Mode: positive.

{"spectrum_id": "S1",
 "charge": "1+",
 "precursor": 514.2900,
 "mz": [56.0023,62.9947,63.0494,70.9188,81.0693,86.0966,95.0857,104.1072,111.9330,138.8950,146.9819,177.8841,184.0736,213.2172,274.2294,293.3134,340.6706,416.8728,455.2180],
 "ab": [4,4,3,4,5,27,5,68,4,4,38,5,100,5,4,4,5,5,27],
 "label": ["","","","","C6H9+","C5H12N+","C7H11+","C5H14NO+","","","C2H5NaO4P+","","","","","","","","C21H37NaO7P+"]}
Annotation: The ion is C24H46NNaO7P+. Class: Glycerophospholipids. Confidence 0.91. RT = 328 s

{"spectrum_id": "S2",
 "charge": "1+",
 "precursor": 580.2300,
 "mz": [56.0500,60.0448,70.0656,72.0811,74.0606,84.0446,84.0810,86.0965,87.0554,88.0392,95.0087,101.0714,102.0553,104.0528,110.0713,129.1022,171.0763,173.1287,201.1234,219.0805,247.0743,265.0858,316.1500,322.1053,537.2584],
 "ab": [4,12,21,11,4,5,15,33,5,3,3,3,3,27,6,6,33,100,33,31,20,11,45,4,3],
 "label": ["","C2H6NO+","C4H8N+","C4H10N+","","C4H6NO+","C5H10N+","C5H12N+","C3H7N2O+","","","","","C4H10NS+","C5H8N3+","C6H13N2O+","C7H11N2O3+","C8H17N2O2+","C9H17N2O3+","","C9H15N2O4S+","","C13H22N3O6+","",""]}
Annotation: Ion C22H38N5O11S+, likely [M+H]+ of C22H37N5O11S; structure open. Confidence 0.96. RT = 127 s.
Possible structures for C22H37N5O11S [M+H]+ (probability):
- CSCCC(NC(=O)C(CC(=O)O)NC(=O)C(CC(C)C)NC(=O)C(N)CO)C(=O)NC(CC(=O)O)C(=O)O (in silico), p=0.17
- not listed, p=0.83

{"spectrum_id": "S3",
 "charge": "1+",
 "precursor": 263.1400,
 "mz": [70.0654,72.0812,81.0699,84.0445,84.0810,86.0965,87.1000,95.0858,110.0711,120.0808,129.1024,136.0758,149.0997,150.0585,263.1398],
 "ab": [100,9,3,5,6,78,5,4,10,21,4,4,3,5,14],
 "label": ["C4H8N+","C4H10N+","","C4H6NO+","C5H10N+","C5H12N+","","C7H11+","","C8H10N+","","","","","precursor"]}
Annotation: Ion C14H19N2O3+, likely [M+H]+ of C14H18N2O3; structure open. Confidence 0.75. RT = 74 s

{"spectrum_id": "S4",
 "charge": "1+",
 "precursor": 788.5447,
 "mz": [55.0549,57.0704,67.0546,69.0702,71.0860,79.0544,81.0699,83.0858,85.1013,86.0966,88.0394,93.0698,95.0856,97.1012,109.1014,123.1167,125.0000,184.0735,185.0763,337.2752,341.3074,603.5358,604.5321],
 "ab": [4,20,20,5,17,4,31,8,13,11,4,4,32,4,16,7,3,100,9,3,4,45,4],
 "label": ["C4H7+","C4H9+","C5H7+","C5H9+","C5H11+","C6H7+","C6H9+","C6H11+","C6H13+","","","","C7H11+","C7H13+","C8H13+","C9H15+","","","","","","C39H71O4+","C38H70NO4+"]}
Annotation: Fragments are those of a phosphatidylserine. Mass fits PS 36:2, C42H78NO10P, as [M+H]+. RT = 708 s

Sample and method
Organism or sample type: Mus musculus
MS platform: Q Exactive
Preparation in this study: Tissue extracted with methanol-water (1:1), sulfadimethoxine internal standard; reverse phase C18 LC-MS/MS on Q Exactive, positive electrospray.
Material: colon
Method: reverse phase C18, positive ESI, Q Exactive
Extract: methanol-water (1:1)
Title: ABX 3D Mouse Plates 1-16
